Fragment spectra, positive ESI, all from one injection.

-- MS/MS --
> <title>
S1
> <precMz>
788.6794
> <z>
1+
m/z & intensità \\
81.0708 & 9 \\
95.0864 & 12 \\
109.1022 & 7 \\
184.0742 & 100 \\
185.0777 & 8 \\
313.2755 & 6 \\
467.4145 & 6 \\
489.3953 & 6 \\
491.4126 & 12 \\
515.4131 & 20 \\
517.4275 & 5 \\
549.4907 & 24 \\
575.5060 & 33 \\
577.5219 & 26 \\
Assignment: triacylglycerol; TG 46:4; C49H86O6; [M+NH4]+. Retention time: 15.5 min. CE 25.
Peak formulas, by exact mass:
- 81.0708: C6H9+
- 95.0864: C7H11+
- 109.1022: C8H13+
- 313.2755: C19H37O3+
- 467.4145: C29H55O4+
- 491.4126: C31H55O4+
- 515.4131: C33H55O4+
- 517.4275: C33H57O4+
- 549.4907: C35H65O4+
- 575.5060: C37H67O4+
- 577.5219: C37H69O4+

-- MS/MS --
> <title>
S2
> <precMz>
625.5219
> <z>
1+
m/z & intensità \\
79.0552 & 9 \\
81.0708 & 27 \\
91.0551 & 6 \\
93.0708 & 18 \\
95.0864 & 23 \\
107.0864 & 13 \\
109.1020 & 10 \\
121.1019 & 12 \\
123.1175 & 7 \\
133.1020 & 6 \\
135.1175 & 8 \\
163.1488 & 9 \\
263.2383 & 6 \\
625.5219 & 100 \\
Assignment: Composition C41H69O4+; not identified further. Confidence 0.94. Retention time: 15.5 min. CE 25.
Peak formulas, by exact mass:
- 79.0552: C6H7+
- 81.0708: C6H9+
- 91.0551: C7H7+
- 93.0708: C7H9+
- 95.0864: C7H11+
- 107.0864: C8H11+
- 109.1020: C8H13+
- 123.1175: C9H15+
- 133.1020: C10H13+
- 135.1175: C10H15+
- 163.1488: C12H19+
- 263.2383: C18H31O+
- 625.5219: C41H69O4+ (precursor)

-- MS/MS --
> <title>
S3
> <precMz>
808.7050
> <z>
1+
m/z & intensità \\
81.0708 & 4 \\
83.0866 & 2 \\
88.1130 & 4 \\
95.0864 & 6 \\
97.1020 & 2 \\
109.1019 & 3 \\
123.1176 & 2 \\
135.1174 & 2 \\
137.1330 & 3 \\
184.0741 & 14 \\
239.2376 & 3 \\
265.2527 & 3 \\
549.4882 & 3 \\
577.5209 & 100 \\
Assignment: No annotation. Retention time: 15.5 min. CE 25.

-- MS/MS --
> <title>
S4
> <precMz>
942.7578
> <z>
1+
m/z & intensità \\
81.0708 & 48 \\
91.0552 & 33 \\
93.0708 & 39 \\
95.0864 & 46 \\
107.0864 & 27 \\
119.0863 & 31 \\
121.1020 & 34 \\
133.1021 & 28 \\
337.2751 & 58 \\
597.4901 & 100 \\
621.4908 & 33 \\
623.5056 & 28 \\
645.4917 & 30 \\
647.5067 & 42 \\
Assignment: [M+NH4]+ of TG 58:11, C61H96O6 (rule-based lipid annotation). Retention time: 15.5 min. CE 25.
Peak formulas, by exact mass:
- 81.0708: C6H9+
- 91.0552: C7H7+
- 93.0708: C7H9+
- 95.0864: C7H11+
- 107.0864: C8H11+
- 119.0863: C9H11+
- 133.1021: C10H13+
- 621.4908: C41H65O4+
- 645.4917: C43H65O4+
- 647.5067: C43H67O4+

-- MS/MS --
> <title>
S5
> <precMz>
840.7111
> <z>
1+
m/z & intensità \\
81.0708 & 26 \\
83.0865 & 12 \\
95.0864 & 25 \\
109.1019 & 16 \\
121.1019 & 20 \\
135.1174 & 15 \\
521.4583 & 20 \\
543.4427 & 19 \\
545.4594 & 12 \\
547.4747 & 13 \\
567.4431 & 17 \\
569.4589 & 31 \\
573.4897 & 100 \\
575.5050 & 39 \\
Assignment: triacylglycerol; TG 50:6; C53H90O6; [M+NH4]+. Retention time: 15.6 min. CE 25.
Peak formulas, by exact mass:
- 81.0708: C6H9+
- 83.0865: C6H11+
- 95.0864: C7H11+
- 109.1019: C8H13+
- 135.1174: C10H15+
- 545.4594: C35H61O4+
- 547.4747: C35H63O4+
- 567.4431: C37H59O4+
- 569.4589: C37H61O4+

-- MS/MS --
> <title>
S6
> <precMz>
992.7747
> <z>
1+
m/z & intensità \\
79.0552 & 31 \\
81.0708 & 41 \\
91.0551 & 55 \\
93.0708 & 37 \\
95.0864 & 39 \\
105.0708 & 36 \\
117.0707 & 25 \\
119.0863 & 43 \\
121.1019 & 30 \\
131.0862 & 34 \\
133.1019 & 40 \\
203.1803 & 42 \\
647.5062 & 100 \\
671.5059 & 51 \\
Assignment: [M+NH4]+ of TG 62:14, C65H98O6 (rule-based lipid annotation). Retention time: 15.6 min. CE 25.
Peak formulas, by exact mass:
- 79.0552: C6H7+
- 81.0708: C6H9+
- 91.0551: C7H7+
- 93.0708: C7H9+
- 95.0864: C7H11+
- 105.0708: C8H9+
- 117.0707: C9H9+
- 119.0863: C9H11+
- 131.0862: C10H11+
- 133.1019: C10H13+
- 203.1803: C15H23+
- 647.5062: C43H67O4+

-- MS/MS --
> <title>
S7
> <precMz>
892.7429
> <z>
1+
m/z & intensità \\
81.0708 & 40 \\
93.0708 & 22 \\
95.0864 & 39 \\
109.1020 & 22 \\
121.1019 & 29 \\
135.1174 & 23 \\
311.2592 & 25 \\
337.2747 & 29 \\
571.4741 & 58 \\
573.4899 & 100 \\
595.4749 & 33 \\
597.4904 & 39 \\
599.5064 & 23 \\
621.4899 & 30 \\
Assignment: triacylglycerol; TG 54:8; C57H94O6; [M+NH4]+. Retention time: 15.6 min. CE 25.
Peak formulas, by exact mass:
- 81.0708: C6H9+
- 93.0708: C7H9+
- 95.0864: C7H11+
- 109.1020: C8H13+
- 135.1174: C10H15+
- 595.4749: C39H63O4+
- 597.4904: C39H65O4+
- 599.5064: C39H67O4+

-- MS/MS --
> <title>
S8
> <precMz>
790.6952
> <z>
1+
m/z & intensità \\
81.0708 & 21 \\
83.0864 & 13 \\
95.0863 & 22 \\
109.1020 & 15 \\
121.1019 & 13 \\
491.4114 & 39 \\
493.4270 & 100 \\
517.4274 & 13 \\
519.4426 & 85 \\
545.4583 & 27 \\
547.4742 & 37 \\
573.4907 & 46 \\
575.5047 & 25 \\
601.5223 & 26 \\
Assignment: Level 3: TG 46:3 | C49H88O6 | [M+NH4]+. Retention time: 15.6 min. CE 25.
Peak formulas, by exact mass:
- 81.0708: C6H9+
- 83.0864: C6H11+
- 95.0863: C7H11+
- 109.1020: C8H13+
- 517.4274: C33H57O4+
- 573.4907: C37H65O4+
- 601.5223: C39H69O4+

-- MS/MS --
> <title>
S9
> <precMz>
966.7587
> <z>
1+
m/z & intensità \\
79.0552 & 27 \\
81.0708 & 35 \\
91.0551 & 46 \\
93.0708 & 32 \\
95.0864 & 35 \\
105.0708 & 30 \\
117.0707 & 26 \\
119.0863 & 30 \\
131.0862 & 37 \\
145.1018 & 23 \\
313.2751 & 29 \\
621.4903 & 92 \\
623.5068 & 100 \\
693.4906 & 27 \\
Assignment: C63H100NO6+; most likely C63H96O6 as [M+NH4]+. No structure assigned. Class: Glycerolipids. Confidence 0.95. Retention time: 15.6 min. CE 25.
Peak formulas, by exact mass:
- 79.0552: C6H7+
- 81.0708: C6H9+
- 91.0551: C7H7+
- 93.0708: C7H9+
- 95.0864: C7H11+
- 105.0708: C8H9+
- 117.0707: C9H9+
- 119.0863: C9H11+
- 131.0862: C10H11+
- 145.1018: C11H13+
- 313.2751: C19H37O3+
- 621.4903: C41H65O4+
- 623.5068: C41H67O4+
- 693.4906: C47H65O4+

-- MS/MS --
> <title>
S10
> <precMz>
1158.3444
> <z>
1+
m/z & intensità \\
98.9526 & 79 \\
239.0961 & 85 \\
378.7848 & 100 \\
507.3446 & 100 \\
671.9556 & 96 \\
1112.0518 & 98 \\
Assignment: Not annotated. Retention time: 15.6 min. CE 25.

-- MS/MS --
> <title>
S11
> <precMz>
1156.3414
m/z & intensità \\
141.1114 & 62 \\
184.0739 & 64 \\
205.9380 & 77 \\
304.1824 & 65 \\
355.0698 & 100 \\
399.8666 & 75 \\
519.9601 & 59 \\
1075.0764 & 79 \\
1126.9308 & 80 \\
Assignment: Not annotated. Retention time: 15.6 min. CE 25.

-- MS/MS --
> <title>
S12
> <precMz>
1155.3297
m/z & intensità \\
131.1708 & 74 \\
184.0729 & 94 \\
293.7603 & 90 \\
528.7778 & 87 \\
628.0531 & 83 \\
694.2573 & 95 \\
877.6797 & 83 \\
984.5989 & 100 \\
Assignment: Unassigned. Retention time: 15.6 min. CE 25.

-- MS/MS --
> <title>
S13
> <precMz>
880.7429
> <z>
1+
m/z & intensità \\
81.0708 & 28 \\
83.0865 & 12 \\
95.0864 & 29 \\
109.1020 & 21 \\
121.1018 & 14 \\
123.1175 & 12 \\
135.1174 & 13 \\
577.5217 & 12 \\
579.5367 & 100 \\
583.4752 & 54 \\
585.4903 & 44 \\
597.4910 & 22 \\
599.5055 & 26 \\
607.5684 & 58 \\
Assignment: Level 3: TG 53:7 | C56H94O6 | [M+NH4]+. Retention time: 15.6 min. CE 25.
Peak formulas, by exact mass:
- 81.0708: C6H9+
- 83.0865: C6H11+
- 95.0864: C7H11+
- 109.1020: C8H13+
- 123.1175: C9H15+
- 135.1174: C10H15+
- 577.5217: C37H69O4+
- 583.4752: C38H63O4+
- 585.4903: C38H65O4+
- 597.4910: C39H65O4+

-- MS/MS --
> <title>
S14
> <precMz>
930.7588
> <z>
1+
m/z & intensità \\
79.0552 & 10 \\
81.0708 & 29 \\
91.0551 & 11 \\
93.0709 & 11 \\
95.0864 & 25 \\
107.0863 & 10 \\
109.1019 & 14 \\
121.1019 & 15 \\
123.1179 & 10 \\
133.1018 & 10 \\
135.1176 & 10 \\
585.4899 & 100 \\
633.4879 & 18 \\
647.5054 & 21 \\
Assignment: triacylglycerol; TG 57:10; C60H96O6; [M+NH4]+. Sum composition; the individual chains are not resolved. Retention time: 15.6 min. CE 25.
Peak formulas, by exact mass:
- 79.0552: C6H7+
- 81.0708: C6H9+
- 91.0551: C7H7+
- 93.0709: C7H9+
- 95.0864: C7H11+
- 107.0863: C8H11+
- 109.1019: C8H13+
- 123.1179: C9H15+
- 133.1018: C10H13+
- 135.1176: C10H15+

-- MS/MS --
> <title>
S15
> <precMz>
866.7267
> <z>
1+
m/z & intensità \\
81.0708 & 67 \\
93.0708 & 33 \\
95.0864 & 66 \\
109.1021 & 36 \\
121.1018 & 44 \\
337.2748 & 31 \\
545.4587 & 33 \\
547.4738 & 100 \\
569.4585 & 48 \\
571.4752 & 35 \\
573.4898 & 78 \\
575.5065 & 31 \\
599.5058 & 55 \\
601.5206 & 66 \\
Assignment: Level 3: TG 52:7 | C55H92O6 | [M+NH4]+. Retention time: 15.6 min. CE 25.
Peak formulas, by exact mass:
- 81.0708: C6H9+
- 93.0708: C7H9+
- 95.0864: C7H11+
- 109.1021: C8H13+
- 545.4587: C35H61O4+
- 571.4752: C37H63O4+
- 575.5065: C37H67O4+

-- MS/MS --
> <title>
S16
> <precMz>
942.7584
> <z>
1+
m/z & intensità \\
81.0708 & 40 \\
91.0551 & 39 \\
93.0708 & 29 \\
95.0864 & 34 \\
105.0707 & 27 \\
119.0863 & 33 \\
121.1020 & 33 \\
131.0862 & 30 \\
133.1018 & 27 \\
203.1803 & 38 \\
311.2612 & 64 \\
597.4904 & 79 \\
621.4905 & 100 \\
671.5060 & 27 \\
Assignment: Level 3: TG 58:11 | C61H96O6 | [M+NH4]+. Retention time: 15.7 min. CE 25.
Peak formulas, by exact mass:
- 81.0708: C6H9+
- 91.0551: C7H7+
- 93.0708: C7H9+
- 95.0864: C7H11+
- 105.0707: C8H9+
- 119.0863: C9H11+
- 131.0862: C10H11+
- 133.1018: C10H13+
- 203.1803: C15H23+
- 311.2612: C19H35O3+
- 597.4904: C39H65O4+
- 621.4905: C41H65O4+

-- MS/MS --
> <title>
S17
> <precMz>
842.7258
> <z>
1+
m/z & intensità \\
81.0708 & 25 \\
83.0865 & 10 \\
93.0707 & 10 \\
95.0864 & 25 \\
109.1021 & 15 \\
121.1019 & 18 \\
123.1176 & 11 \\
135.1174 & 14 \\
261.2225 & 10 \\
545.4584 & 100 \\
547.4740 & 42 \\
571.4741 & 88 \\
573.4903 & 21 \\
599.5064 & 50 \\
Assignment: Lipid: TG 50:5 (C53H92O6, [M+NH4]+). Retention time: 15.7 min. CE 25.
Peak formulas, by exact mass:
- 81.0708: C6H9+
- 83.0865: C6H11+
- 93.0707: C7H9+
- 95.0864: C7H11+
- 109.1021: C8H13+
- 123.1176: C9H15+
- 135.1174: C10H15+
- 261.2225: C18H29O+
- 573.4903: C37H65O4+
- 599.5064: C39H67O4+

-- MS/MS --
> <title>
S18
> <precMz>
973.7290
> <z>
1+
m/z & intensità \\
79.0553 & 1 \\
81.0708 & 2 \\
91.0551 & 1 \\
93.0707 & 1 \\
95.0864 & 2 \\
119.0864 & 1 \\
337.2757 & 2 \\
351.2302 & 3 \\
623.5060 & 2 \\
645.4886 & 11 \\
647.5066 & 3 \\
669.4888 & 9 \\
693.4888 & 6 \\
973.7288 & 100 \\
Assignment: C63H98NaO6+; most likely C63H98O6 as [M+Na]+. No structure assigned. Class: Glycerolipids. Confidence 0.94. Retention time: 15.7 min. CE 25.
Peak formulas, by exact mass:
- 79.0553: C6H7+
- 81.0708: C6H9+
- 91.0551: C7H7+
- 93.0707: C7H9+
- 95.0864: C7H11+
- 119.0864: C9H11+
- 337.2757: C21H37O3+
- 645.4886: C41H66NaO4+
- 669.4888: C43H66NaO4+
- 693.4888: C45H66NaO4+
- 973.7288: C63H98NaO6+ (precursor)

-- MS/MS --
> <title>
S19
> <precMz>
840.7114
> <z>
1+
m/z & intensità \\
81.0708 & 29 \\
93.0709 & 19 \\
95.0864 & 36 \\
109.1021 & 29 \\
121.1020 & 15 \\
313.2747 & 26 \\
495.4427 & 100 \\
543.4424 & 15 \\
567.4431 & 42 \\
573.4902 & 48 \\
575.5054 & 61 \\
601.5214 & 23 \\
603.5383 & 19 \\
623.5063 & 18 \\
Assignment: Lipid: TG 50:6 (C53H90O6, [M+NH4]+). Retention time: 15.7 min. CE 25.
Peak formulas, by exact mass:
- 81.0708: C6H9+
- 93.0709: C7H9+
- 95.0864: C7H11+
- 109.1021: C8H13+
- 573.4902: C37H65O4+
- 603.5383: C39H71O4+
- 623.5063: C41H67O4+

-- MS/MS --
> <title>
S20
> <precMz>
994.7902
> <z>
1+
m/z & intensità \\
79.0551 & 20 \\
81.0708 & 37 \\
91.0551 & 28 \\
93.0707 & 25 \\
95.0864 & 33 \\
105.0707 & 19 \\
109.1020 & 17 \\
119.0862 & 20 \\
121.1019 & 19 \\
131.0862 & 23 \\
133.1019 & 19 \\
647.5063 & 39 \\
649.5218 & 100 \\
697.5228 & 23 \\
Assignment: Level 3: TG 62:13 | C65H100O6 | [M+NH4]+. Retention time: 15.7 min. CE 25.
Peak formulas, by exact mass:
- 79.0551: C6H7+
- 81.0708: C6H9+
- 91.0551: C7H7+
- 93.0707: C7H9+
- 95.0864: C7H11+
- 105.0707: C8H9+
- 109.1020: C8H13+
- 119.0862: C9H11+
- 131.0862: C10H11+
- 133.1019: C10H13+
- 647.5063: C43H67O4+
- 649.5218: C43H69O4+
- 697.5228: C47H69O4+

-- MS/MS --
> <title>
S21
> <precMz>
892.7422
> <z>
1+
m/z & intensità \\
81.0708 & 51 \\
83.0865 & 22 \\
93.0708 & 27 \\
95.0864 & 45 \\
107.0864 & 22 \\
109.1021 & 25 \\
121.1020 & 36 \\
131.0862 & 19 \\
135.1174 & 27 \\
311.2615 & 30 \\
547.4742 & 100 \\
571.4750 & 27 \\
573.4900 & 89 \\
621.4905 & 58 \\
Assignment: Composition C55H99NNaO6+; not identified further. Another ion of the same compound would help confirm this. Confidence 0.96. Retention time: 15.7 min. CE 25.
Peak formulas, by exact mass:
- 81.0708: C6H9+
- 83.0865: C6H11+
- 93.0708: C7H9+
- 95.0864: C7H11+
- 107.0864: C8H11+
- 109.1021: C8H13+
- 131.0862: C10H11+
- 135.1174: C10H15+
- 311.2615: C19H35O3+
- 547.4742: C33H64NaO4+
- 573.4900: C35H66NaO4+
- 621.4905: C39H66NaO4+

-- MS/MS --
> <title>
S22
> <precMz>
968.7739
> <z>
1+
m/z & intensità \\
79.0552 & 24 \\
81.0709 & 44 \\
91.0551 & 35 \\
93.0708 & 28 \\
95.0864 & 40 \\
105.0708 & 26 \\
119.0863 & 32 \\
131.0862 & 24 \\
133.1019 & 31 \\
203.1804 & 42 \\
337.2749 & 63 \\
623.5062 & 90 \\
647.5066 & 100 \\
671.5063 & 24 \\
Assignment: Level 3: TG 60:12 | C63H98O6 | [M+NH4]+. Sum composition; the individual chains are not resolved. Retention time: 15.7 min. CE 25.
Peak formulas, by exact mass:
- 79.0552: C6H7+
- 81.0709: C6H9+
- 91.0551: C7H7+
- 93.0708: C7H9+
- 95.0864: C7H11+
- 105.0708: C8H9+
- 119.0863: C9H11+
- 131.0862: C10H11+
- 133.1019: C10H13+
- 203.1804: C15H23+
- 623.5062: C41H67O4+
- 647.5066: C43H67O4+
- 671.5063: C45H67O4+

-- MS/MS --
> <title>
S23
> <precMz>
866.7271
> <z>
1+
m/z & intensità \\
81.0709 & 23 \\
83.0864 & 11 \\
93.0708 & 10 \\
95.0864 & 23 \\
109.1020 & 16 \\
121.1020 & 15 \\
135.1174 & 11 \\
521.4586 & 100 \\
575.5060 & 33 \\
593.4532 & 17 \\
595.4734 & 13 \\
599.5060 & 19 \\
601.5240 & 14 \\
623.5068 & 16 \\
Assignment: Level 3: TG 52:7 | C55H92O6 | [M+NH4]+. Sum composition; the individual chains are not resolved. Retention time: 15.7 min. CE 25.
Peak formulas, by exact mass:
- 81.0709: C6H9+
- 83.0864: C6H11+
- 93.0708: C7H9+
- 95.0864: C7H11+
- 109.1020: C8H13+
- 135.1174: C10H15+
- 521.4586: C33H61O4+
- 575.5060: C37H67O4+
- 599.5060: C39H67O4+
- 601.5240: C39H69O4+
- 623.5068: C41H67O4+

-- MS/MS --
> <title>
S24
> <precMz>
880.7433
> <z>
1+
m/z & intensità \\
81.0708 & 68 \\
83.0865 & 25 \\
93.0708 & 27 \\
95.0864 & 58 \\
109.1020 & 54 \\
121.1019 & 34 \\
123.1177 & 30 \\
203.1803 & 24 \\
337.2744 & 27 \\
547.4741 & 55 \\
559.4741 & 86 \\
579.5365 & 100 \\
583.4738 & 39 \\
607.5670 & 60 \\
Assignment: [M+NH4]+ of TG 53:7, C56H94O6 (rule-based lipid annotation). Retention time: 15.8 min. CE 25.
Peak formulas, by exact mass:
- 81.0708: C6H9+
- 83.0865: C6H11+
- 93.0708: C7H9+
- 95.0864: C7H11+
- 109.1020: C8H13+
- 123.1177: C9H15+
- 203.1803: C15H23+

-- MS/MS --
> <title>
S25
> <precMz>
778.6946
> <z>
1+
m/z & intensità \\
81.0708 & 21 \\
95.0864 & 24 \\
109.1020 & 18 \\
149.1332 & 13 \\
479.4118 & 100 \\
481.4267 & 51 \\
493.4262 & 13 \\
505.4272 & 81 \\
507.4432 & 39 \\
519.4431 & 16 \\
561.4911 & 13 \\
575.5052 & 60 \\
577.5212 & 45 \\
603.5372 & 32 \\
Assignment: triacylglycerol; TG 45:2; C48H88O6; [M+NH4]+. Sum composition; the individual chains are not resolved. Retention time: 15.8 min. CE 25.
Peak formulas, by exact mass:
- 81.0708: C6H9+
- 95.0864: C7H11+
- 109.1020: C8H13+
- 149.1332: C11H17+
- 479.4118: C30H55O4+
- 507.4432: C32H59O4+
- 519.4431: C33H59O4+
- 561.4911: C36H65O4+
- 603.5372: C39H71O4+

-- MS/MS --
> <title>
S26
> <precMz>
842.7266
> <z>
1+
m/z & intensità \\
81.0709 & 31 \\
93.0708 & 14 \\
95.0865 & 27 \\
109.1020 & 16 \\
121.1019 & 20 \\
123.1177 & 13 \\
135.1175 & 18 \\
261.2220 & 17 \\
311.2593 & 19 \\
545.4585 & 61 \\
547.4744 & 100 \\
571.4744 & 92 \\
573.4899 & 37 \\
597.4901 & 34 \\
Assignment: Level 3: TG 50:5 | C53H92O6 | [M+NH4]+. Only the total of carbons and double bonds is known. Retention time: 15.8 min. CE 25.
Peak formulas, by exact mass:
- 81.0709: C6H9+
- 93.0708: C7H9+
- 95.0865: C7H11+
- 109.1020: C8H13+
- 123.1177: C9H15+
- 135.1175: C10H15+
- 311.2593: C19H35O3+
- 547.4744: C35H63O4+

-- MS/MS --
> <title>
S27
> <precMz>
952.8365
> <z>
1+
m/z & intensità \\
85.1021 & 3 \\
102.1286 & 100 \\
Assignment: Composition C61H110NO6+; not identified further. Confidence 0.91. Retention time: 15.8 min. CE 25.

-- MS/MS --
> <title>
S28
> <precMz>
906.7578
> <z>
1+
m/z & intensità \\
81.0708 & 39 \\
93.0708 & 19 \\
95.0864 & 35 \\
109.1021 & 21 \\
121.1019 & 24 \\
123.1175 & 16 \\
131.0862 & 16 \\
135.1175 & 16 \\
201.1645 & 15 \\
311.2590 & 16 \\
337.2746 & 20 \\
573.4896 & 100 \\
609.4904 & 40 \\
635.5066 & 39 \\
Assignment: Lipid: TG 55:8 (C58H96O6, [M+NH4]+). Retention time: 15.8 min. CE 25.
Peak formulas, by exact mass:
- 81.0708: C6H9+
- 93.0708: C7H9+
- 95.0864: C7H11+
- 109.1021: C8H13+
- 123.1175: C9H15+
- 131.0862: C10H11+
- 135.1175: C10H15+
- 201.1645: C15H21+
- 609.4904: C40H65O4+
- 635.5066: C42H67O4+

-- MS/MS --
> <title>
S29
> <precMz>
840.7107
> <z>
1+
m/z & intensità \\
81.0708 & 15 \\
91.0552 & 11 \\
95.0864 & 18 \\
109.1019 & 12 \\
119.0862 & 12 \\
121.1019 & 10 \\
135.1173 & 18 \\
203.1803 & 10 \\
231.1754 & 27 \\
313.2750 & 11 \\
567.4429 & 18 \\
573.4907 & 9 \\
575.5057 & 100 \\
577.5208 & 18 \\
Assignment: Lipid: TG 50:6 (C53H90O6, [M+NH4]+). Retention time: 15.8 min. CE 25.
Peak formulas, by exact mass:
- 81.0708: C6H9+
- 91.0552: C7H7+
- 95.0864: C7H11+
- 109.1019: C8H13+
- 119.0862: C9H11+
- 135.1173: C10H15+
- 203.1803: C15H23+
- 231.1754: C16H23O+
- 313.2750: C19H37O3+
- 573.4907: C37H65O4+

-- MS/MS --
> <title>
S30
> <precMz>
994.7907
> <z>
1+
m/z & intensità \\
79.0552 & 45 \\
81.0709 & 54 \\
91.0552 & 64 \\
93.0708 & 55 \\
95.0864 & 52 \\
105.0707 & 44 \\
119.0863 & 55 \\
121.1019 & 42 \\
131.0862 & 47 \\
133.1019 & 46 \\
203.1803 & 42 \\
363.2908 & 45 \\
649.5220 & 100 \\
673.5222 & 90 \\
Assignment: [M+NH4]+ of TG 62:13, C65H100O6 (rule-based lipid annotation). Retention time: 15.8 min. CE 25.
Peak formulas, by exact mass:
- 79.0552: C6H7+
- 81.0709: C6H9+
- 91.0552: C7H7+
- 93.0708: C7H9+
- 95.0864: C7H11+
- 105.0707: C8H9+
- 119.0863: C9H11+
- 131.0862: C10H11+
- 133.1019: C10H13+
- 203.1803: C15H23+
- 649.5220: C43H69O4+
- 673.5222: C45H69O4+

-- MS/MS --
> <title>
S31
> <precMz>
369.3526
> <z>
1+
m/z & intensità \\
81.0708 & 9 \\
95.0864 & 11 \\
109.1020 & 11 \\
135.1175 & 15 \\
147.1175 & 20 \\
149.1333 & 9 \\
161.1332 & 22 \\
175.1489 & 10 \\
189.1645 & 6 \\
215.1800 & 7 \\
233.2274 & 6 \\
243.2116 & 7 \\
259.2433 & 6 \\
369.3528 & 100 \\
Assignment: Composition C27H45+; not identified further. Confidence 1.00. Retention time: 15.8 min. CE 25.
Peak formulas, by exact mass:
- 81.0708: C6H9+
- 95.0864: C7H11+
- 109.1020: C8H13+
- 135.1175: C10H15+
- 147.1175: C11H15+
- 149.1333: C11H17+
- 161.1332: C12H17+
- 175.1489: C13H19+
- 189.1645: C14H21+
- 233.2274: C17H29+
- 259.2433: C19H31+
- 369.3528: C27H45+ (precursor)

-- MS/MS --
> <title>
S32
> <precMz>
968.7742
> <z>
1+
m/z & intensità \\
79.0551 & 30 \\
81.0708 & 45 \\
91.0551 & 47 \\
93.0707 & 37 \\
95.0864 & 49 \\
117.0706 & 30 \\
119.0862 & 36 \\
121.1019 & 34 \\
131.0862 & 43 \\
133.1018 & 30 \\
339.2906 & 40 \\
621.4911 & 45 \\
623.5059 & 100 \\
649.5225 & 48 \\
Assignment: C63H102NO6+; most likely C63H98O6 as [M+NH4]+. No structure assigned. Class: Glycerolipids. Confidence 0.98. Retention time: 15.8 min. CE 25.
Peak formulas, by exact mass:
- 79.0551: C6H7+
- 81.0708: C6H9+
- 91.0551: C7H7+
- 93.0707: C7H9+
- 95.0864: C7H11+
- 117.0706: C9H9+
- 119.0862: C9H11+
- 131.0862: C10H11+
- 133.1018: C10H13+
- 621.4911: C41H65O4+
- 623.5059: C41H67O4+
- 649.5225: C43H69O4+

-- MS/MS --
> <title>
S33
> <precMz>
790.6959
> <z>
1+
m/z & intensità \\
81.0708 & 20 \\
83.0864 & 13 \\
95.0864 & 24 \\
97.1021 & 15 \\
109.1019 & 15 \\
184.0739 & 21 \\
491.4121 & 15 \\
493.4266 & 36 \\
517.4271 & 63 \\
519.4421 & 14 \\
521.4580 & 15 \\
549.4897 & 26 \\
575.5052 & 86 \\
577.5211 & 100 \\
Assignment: [M+NH4]+ of TG 46:3, C49H88O6 (rule-based lipid annotation). Retention time: 15.8 min. CE 25.
Peak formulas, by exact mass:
- 81.0708: C6H9+
- 83.0864: C6H11+
- 95.0864: C7H11+
- 97.1021: C7H13+
- 109.1019: C8H13+
- 491.4121: C31H55O4+

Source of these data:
Acquired on: Thermo Q Exactive Plus Orbitrap
Sample: run type: pooled QC; method: positive mode, reversed phase C18; material: Liver; chromatography: Reversed phase; ACQUITY UPLC CSH C18 (100 x 2.1mm,1.7um)
Study: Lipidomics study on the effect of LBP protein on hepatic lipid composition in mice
